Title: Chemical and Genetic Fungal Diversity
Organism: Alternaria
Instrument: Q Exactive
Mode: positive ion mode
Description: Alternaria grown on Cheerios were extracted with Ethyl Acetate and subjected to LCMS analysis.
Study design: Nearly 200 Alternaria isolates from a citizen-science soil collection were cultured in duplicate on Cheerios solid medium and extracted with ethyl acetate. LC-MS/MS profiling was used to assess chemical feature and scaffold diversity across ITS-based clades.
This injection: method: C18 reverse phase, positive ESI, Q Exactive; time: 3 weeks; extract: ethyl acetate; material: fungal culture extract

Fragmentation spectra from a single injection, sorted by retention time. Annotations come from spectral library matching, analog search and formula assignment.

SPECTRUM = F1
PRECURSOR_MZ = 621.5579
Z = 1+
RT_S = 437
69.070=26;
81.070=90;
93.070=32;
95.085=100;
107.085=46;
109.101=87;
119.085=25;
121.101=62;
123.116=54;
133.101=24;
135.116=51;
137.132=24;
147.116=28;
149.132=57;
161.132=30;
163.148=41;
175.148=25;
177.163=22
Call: Level 4: C43H73O2+.
Annotated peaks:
  m/z 69.070 C5H9+
  m/z 81.070 C6H9+
  m/z 93.070 C7H9+
  m/z 95.085 C7H11+
  m/z 107.085 C8H11+
  m/z 109.101 C8H13+
  m/z 119.085 C9H11+
  m/z 133.101 C10H13+
  m/z 135.116 C10H15+
  m/z 137.132 C10H17+
  m/z 147.116 C11H15+
  m/z 149.132 C11H17+
  m/z 161.132 C12H17+
  m/z 163.148 C12H19+
  m/z 175.148 C13H19+
  m/z 177.163 C13H21+

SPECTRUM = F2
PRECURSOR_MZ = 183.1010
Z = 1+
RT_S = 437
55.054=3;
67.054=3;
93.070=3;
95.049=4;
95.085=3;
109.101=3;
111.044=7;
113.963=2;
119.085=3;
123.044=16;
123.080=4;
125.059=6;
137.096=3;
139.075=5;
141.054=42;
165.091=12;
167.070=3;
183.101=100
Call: Ion C10H15O3+, likely [M+H]+ of C10H14O3; structure open.
Annotated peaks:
  m/z 55.054 C4H7+ loss of C6H8O3
  m/z 67.054 C5H7+ loss of C5H8O3
  m/z 93.070 C7H9+ loss of C3H6O3
  m/z 95.049 C6H7O+ loss of C4H8O2
  m/z 95.085 C7H11+ loss of C3H4O3
  m/z 109.101 C8H13+ loss of C2H2O3
  m/z 111.044 C6H7O2+ loss of C4H8O
  m/z 119.085 C9H11+ loss of CH2O2 + H2O
  m/z 123.044 C7H7O2+ loss of C3H8O
  m/z 123.080 C8H11O+ loss of C2H4O2
  m/z 125.059 C7H9O2+ loss of C3H6O
  m/z 137.096 C9H13O+ loss of CH2O2
  m/z 139.075 C8H11O2+ loss of C2H4O
  m/z 141.054 C7H9O3+ loss of C3H6
  m/z 165.091 C10H13O2+ loss of H2O
  m/z 167.070 C9H11O3+ loss of CH4
  m/z 183.101 C10H15O3+ (precursor)

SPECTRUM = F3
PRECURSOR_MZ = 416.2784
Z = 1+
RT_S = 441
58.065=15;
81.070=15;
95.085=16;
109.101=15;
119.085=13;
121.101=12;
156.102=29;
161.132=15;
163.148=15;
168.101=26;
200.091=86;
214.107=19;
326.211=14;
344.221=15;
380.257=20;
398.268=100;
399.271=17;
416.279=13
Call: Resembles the [M+H]+ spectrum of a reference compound (CCC(C)c1c(O)c(C(=O)C2C3C(C)CC(C)CC3C=CC2C2(C)OC2C)c(O)n1C, m/z 430.2952); the precursor differs by -CH2. So [M+H]+ of C25H37NO4. Most simply one CH2 fewer (demethylated form or lower homolog), position undetermined. The scaffold is a hypothesis.
Annotated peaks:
  m/z 81.070 C6H9+
  m/z 95.085 C7H11+
  m/z 109.101 C8H13+
  m/z 119.085 C9H11+
  m/z 156.102 C8H14NO2+
  m/z 161.132 C12H17+
  m/z 163.148 C12H19+
  m/z 168.101 C9H14NO2+
  m/z 200.091 C9H14NO4+
  m/z 214.107 C10H16NO4+
  m/z 326.211 C21H28NO2+ loss of C4H10O2
  m/z 344.221 C21H30NO3+ loss of C4H8O
  m/z 380.257 C25H34NO2+ loss of 2 H2O
  m/z 398.268 C25H36NO3+ loss of H2O
  m/z 416.279 C25H38NO4+ (precursor)

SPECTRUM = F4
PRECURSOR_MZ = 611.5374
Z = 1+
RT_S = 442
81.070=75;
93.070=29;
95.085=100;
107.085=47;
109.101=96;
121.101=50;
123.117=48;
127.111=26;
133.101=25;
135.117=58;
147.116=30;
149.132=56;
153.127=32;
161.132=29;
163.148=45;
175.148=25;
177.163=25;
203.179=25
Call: Best formula C41H70O3 as [M+H]+; not identified further.
Annotated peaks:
  m/z 81.070 C6H9+
  m/z 93.070 C7H9+
  m/z 95.085 C7H11+
  m/z 107.085 C8H11+
  m/z 109.101 C8H13+
  m/z 127.111 C8H15O+
  m/z 133.101 C10H13+
  m/z 135.117 C10H15+
  m/z 147.116 C11H15+
  m/z 149.132 C11H17+
  m/z 153.127 C10H17O+
  m/z 161.132 C12H17+
  m/z 163.148 C12H19+
  m/z 175.148 C13H19+
  m/z 177.163 C13H21+
  m/z 203.179 C15H23+

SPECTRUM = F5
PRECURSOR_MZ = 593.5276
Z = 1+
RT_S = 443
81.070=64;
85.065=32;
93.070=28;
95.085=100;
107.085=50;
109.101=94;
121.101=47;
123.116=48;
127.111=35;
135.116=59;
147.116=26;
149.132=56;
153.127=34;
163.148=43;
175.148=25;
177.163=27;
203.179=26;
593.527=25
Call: Ion formula probably C41H69O2+.
Annotated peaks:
  m/z 81.070 C6H9+
  m/z 85.065 C5H9O+
  m/z 93.070 C7H9+
  m/z 95.085 C7H11+
  m/z 107.085 C8H11+
  m/z 109.101 C8H13+
  m/z 127.111 C8H15O+
  m/z 135.116 C10H15+
  m/z 147.116 C11H15+
  m/z 149.132 C11H17+
  m/z 153.127 C10H17O+
  m/z 163.148 C12H19+
  m/z 175.148 C13H19+
  m/z 177.163 C13H21+
  m/z 203.179 C15H23+
  m/z 593.527 C41H69O2+ (precursor)

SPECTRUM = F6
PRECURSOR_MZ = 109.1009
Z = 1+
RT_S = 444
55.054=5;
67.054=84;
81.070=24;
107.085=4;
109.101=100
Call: Ion formula C8H13+; adduct and structure open. Possibly formed in the source. Co-elutes with F4, which gives this ion as a fragment: possibly formed in the source.
Annotated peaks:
  m/z 55.054 C4H7+ loss of C4H6
  m/z 67.054 C5H7+ loss of C3H6
  m/z 81.070 C6H9+ loss of C2H4
  m/z 109.101 C8H13+ (precursor)

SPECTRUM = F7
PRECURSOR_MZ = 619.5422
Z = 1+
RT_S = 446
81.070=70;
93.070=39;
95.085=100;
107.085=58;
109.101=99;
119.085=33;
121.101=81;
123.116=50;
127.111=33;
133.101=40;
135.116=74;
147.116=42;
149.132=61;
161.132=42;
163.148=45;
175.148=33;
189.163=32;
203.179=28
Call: Precursor ion composition C43H71O2+; no structure assigned.
Annotated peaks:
  m/z 81.070 C6H9+
  m/z 93.070 C7H9+
  m/z 95.085 C7H11+
  m/z 107.085 C8H11+
  m/z 109.101 C8H13+
  m/z 119.085 C9H11+
  m/z 127.111 C8H15O+
  m/z 133.101 C10H13+
  m/z 135.116 C10H15+
  m/z 147.116 C11H15+
  m/z 149.132 C11H17+
  m/z 161.132 C12H17+
  m/z 163.148 C12H19+
  m/z 175.148 C13H19+
  m/z 189.163 C14H21+
  m/z 203.179 C15H23+

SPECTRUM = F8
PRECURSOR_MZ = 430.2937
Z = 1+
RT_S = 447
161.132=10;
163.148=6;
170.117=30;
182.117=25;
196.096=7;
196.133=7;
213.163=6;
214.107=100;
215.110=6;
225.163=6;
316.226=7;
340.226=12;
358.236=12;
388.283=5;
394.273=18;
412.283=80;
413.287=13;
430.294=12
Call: C26H39NO4, [M+H]+, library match (level 2). SMILES CCC(C)c1c(O)c(C(=O)C2C3C(C)CC(C)CC3C=CC2C2(C)OC2C)c(O)n1C.
Annotated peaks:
  m/z 161.132 C12H17+
  m/z 163.148 C12H19+
  m/z 170.117 C9H16NO2+ from *c1c(O)c(C(C)CC)n(C)c1O
  m/z 182.117 C10H16NO2+
  m/z 196.096 C10H14NO3+ from *C(=O)c1c(O)c(C(C)CC)n(C)c1O
  m/z 196.133 C11H18NO2+
  m/z 213.163 C16H21+
  m/z 214.107 C10H16NO4+
  m/z 225.163 C17H21+
  m/z 316.226 C20H30NO2+ loss of C6H10O2
  m/z 340.226 C22H30NO2+ loss of C4H10O2
  m/z 358.236 C22H32NO3+ from *C1C=CC2CC(C)CC(C)C2C1C(=O)c1c(O)c(C(C)CC)n(C)c1O
  m/z 388.283 C24H38NO3+ loss of C2H2O
  m/z 394.273 C26H36NO2+ loss of 2 H2O
  m/z 412.283 C26H38NO3+ loss of H2O
  m/z 430.294 C26H40NO4+ (precursor)

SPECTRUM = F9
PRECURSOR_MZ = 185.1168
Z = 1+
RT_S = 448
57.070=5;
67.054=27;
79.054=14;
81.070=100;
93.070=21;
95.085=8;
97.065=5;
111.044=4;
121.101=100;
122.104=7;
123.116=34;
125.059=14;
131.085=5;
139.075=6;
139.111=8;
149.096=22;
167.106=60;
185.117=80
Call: Ion C10H17O3+, likely [M+H]+ of C10H16O3; structure open.
Annotated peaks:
  m/z 57.070 C4H9+ loss of C6H8O3
  m/z 67.054 C5H7+ loss of C5H10O3
  m/z 79.054 C6H7+ loss of C4H10O3
  m/z 81.070 C6H9+ loss of C4H8O3
  m/z 93.070 C7H9+ loss of C3H8O3
  m/z 95.085 C7H11+ loss of C3H6O3
  m/z 97.065 C6H9O+ loss of C4H8O2
  m/z 111.044 C6H7O2+ loss of C4H10O
  m/z 125.059 C7H9O2+ loss of C3H8O
  m/z 131.085 C10H11+ loss of 3 H2O
  m/z 139.075 C8H11O2+ loss of C2H6O
  m/z 139.111 C9H15O+ loss of CH2O2
  m/z 149.096 C10H13O+ loss of 2 H2O
  m/z 167.106 C10H15O2+ loss of H2O
  m/z 185.117 C10H17O3+ (precursor)

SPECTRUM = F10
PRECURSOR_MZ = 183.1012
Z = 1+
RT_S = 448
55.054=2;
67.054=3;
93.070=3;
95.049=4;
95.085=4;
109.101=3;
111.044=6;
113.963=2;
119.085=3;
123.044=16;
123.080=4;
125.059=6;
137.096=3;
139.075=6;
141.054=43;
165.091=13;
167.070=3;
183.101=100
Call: Ion C10H15O3+, likely [M+H]+ of C10H14O3; structure open.
Annotated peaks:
  m/z 55.054 C4H7+ loss of C6H8O3
  m/z 67.054 C5H7+ loss of C5H8O3
  m/z 93.070 C7H9+ loss of C3H6O3
  m/z 95.049 C6H7O+ loss of C4H8O2
  m/z 95.085 C7H11+ loss of C3H4O3
  m/z 109.101 C8H13+ loss of C2H2O3
  m/z 111.044 C6H7O2+ loss of C4H8O
  m/z 119.085 C9H11+ loss of CH2O2 + H2O
  m/z 123.044 C7H7O2+ loss of C3H8O
  m/z 123.080 C8H11O+ loss of C2H4O2
  m/z 125.059 C7H9O2+ loss of C3H6O
  m/z 137.096 C9H13O+ loss of CH2O2
  m/z 139.075 C8H11O2+ loss of C2H4O
  m/z 141.054 C7H9O3+ loss of C3H6
  m/z 165.091 C10H13O2+ loss of H2O
  m/z 167.070 C9H11O3+ loss of CH4
  m/z 183.101 C10H15O3+ (precursor)

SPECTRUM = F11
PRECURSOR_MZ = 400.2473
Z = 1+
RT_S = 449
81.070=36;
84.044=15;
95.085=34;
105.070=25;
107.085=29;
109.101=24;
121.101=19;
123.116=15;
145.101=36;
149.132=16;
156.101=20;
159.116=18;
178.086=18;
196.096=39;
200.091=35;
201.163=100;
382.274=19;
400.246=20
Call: C24H33NO4, [M+H]+: Altersetin or an isomer (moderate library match). CC=CC=CC1C=CC2CC(C)CCC2C1(C)C(O)=C1C(=O)C(C(C)O)N=C1O Alternative with the same formula: CC=CC=CC1C=CC2CC(C)CCC2C1(C)C(=O)c1c(O)[nH]c(C(C)O)c1O. Belongs to Organoheterocyclic compounds > Pyrrolines.
Annotated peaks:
  m/z 81.070 C6H9+
  m/z 84.044 C4H6NO+
  m/z 95.085 C7H11+
  m/z 105.070 C8H9+
  m/z 107.085 C8H11+
  m/z 109.101 C8H13+
  m/z 145.101 C11H13+
  m/z 159.116 C12H15+
  m/z 178.086 C10H12NO2+
  m/z 196.096 C10H14NO3+
  m/z 201.163 C15H21+ loss of C9H13NO4
  m/z 400.246 C24H34NO4+ (precursor)

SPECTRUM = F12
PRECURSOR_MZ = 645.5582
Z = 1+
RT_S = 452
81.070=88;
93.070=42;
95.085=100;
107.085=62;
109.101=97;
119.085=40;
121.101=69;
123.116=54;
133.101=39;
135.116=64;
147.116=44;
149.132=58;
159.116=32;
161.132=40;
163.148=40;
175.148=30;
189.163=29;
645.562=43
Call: Precursor ion composition C45H73O2+; no structure assigned.
Annotated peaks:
  m/z 81.070 C6H9+
  m/z 93.070 C7H9+
  m/z 95.085 C7H11+
  m/z 107.085 C8H11+
  m/z 109.101 C8H13+
  m/z 119.085 C9H11+
  m/z 133.101 C10H13+
  m/z 135.116 C10H15+
  m/z 147.116 C11H15+
  m/z 149.132 C11H17+
  m/z 159.116 C12H15+
  m/z 161.132 C12H17+
  m/z 163.148 C12H19+
  m/z 175.148 C13H19+
  m/z 189.163 C14H21+
  m/z 645.562 C45H73O2+ (precursor)

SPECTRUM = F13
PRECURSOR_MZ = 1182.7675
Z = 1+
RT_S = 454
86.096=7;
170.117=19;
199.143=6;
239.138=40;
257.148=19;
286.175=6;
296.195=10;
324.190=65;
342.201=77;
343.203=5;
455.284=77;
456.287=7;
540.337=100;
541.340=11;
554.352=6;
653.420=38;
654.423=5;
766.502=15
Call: No confident match or formula.

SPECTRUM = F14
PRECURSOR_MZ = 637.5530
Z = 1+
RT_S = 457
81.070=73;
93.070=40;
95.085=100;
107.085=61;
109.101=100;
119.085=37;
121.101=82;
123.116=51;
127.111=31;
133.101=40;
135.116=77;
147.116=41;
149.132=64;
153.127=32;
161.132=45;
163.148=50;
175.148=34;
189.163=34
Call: Best formula C43H72O3 as [M+H]+; not identified further.
Annotated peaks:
  m/z 81.070 C6H9+
  m/z 93.070 C7H9+
  m/z 95.085 C7H11+
  m/z 107.085 C8H11+
  m/z 109.101 C8H13+
  m/z 119.085 C9H11+
  m/z 127.111 C8H15O+
  m/z 133.101 C10H13+
  m/z 135.116 C10H15+
  m/z 147.116 C11H15+
  m/z 149.132 C11H17+
  m/z 153.127 C10H17O+
  m/z 161.132 C12H17+
  m/z 163.148 C12H19+
  m/z 175.148 C13H19+
  m/z 189.163 C14H21+

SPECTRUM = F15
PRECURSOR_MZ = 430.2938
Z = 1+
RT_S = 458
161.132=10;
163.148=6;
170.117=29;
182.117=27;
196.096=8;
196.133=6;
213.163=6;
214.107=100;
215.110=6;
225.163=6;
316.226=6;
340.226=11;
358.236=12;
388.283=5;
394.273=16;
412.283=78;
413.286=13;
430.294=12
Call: [M+H]+ of C26H39NO4; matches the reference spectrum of CCC(C)c1c(O)c(C(=O)C2C3C(C)CC(C)CC3C=CC2C2(C)OC2C)c(O)n1C.
Annotated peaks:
  m/z 161.132 C12H17+
  m/z 163.148 C12H19+
  m/z 170.117 C9H16NO2+ from *c1c(O)c(C(C)CC)n(C)c1O
  m/z 182.117 C10H16NO2+
  m/z 196.096 C10H14NO3+ from *C(=O)c1c(O)c(C(C)CC)n(C)c1O
  m/z 196.133 C11H18NO2+
  m/z 213.163 C16H21+
  m/z 214.107 C10H16NO4+
  m/z 225.163 C17H21+
  m/z 316.226 C20H30NO2+ loss of C6H10O2
  m/z 340.226 C22H30NO2+ loss of C4H10O2
  m/z 358.236 C22H32NO3+ from *C1C=CC2CC(C)CC(C)C2C1C(=O)c1c(O)c(C(C)CC)n(C)c1O
  m/z 388.283 C24H38NO3+ loss of C2H2O
  m/z 394.273 C26H36NO2+ loss of 2 H2O
  m/z 412.283 C26H38NO3+ loss of H2O
  m/z 430.294 C26H40NO4+ (precursor)

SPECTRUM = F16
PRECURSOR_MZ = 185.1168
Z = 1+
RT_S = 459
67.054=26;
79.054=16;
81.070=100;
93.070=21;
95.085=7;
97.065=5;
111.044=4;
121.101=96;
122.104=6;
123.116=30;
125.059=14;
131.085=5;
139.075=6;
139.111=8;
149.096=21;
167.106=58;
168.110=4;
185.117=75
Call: Ion C10H17O3+, likely [M+H]+ of C10H16O3; structure open.
Annotated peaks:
  m/z 67.054 C5H7+ loss of C5H10O3
  m/z 79.054 C6H7+ loss of C4H10O3
  m/z 81.070 C6H9+ loss of C4H8O3
  m/z 93.070 C7H9+ loss of C3H8O3
  m/z 95.085 C7H11+ loss of C3H6O3
  m/z 97.065 C6H9O+ loss of C4H8O2
  m/z 111.044 C6H7O2+ loss of C4H10O
  m/z 125.059 C7H9O2+ loss of C3H8O
  m/z 131.085 C10H11+ loss of 3 H2O
  m/z 139.075 C8H11O2+ loss of C2H6O
  m/z 139.111 C9H15O+ loss of CH2O2
  m/z 149.096 C10H13O+ loss of 2 H2O
  m/z 167.106 C10H15O2+ loss of H2O
  m/z 185.117 C10H17O3+ (precursor)

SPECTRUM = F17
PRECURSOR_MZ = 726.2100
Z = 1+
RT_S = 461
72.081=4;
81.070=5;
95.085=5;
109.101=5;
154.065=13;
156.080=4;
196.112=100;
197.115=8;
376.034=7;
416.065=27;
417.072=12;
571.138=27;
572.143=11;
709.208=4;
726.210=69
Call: Unknown.

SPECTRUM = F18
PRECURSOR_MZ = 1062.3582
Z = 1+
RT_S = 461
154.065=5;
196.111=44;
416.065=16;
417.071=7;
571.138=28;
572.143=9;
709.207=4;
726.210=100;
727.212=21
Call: No confident match or formula.

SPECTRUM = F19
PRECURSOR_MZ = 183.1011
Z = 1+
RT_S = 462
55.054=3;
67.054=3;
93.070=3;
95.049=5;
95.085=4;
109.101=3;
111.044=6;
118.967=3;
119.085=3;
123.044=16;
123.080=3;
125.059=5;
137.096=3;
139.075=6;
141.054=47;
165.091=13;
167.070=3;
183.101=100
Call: Ion C10H15O3+, likely [M+H]+ of C10H14O3; structure open.
Annotated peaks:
  m/z 55.054 C4H7+ loss of C6H8O3
  m/z 67.054 C5H7+ loss of C5H8O3
  m/z 93.070 C7H9+ loss of C3H6O3
  m/z 95.049 C6H7O+ loss of C4H8O2
  m/z 95.085 C7H11+ loss of C3H4O3
  m/z 109.101 C8H13+ loss of C2H2O3
  m/z 111.044 C6H7O2+ loss of C4H8O
  m/z 119.085 C9H11+ loss of CH2O2 + H2O
  m/z 123.044 C7H7O2+ loss of C3H8O
  m/z 123.080 C8H11O+ loss of C2H4O2
  m/z 125.059 C7H9O2+ loss of C3H6O
  m/z 137.096 C9H13O+ loss of CH2O2
  m/z 139.075 C8H11O2+ loss of C2H4O
  m/z 141.054 C7H9O3+ loss of C3H6
  m/z 165.091 C10H13O2+ loss of H2O
  m/z 167.070 C9H11O3+ loss of CH4
  m/z 183.101 C10H15O3+ (precursor)

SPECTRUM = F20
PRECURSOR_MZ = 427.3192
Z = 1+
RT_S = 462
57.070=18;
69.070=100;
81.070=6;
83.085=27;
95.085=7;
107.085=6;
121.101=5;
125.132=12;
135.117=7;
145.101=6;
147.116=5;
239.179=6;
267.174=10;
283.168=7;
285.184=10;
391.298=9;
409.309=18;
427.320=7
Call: Ion C28H43O3+, likely [M+H]+ of C28H42O3; structure open. Class: Steroids and steroid derivatives.
Annotated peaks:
  m/z 57.070 C4H9+
  m/z 69.070 C5H9+
  m/z 81.070 C6H9+
  m/z 83.085 C6H11+
  m/z 95.085 C7H11+
  m/z 107.085 C8H11+
  m/z 125.132 C9H17+
  m/z 135.117 C10H15+
  m/z 145.101 C11H13+
  m/z 147.116 C11H15+
  m/z 239.179 C18H23+ loss of C10H20O3
  m/z 267.174 C19H23O+ loss of C9H20O2
  m/z 283.168 C19H23O2+ loss of C9H20O
  m/z 285.184 C19H25O2+ loss of C9H18O
  m/z 391.298 C28H39O+ loss of 2 H2O
  m/z 409.309 C28H41O2+ loss of H2O
  m/z 427.320 C28H43O3+ (precursor)
Chance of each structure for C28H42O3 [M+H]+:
  5,8-Epidioxyergosta-6,9(11),22-trien-3-ol, CC(C)C(C)C=CC(C)C1CCC2C34C=CC5(CC(O)CCC5(C)C3=CCC12C)OO4, p=7%
  CC(C)C(C)C=CC(C)C1CCC2C3C(=O)C4OC45CC(O)CCC5(C)C3=CCC12C, p=6%
  none of these, p=87%
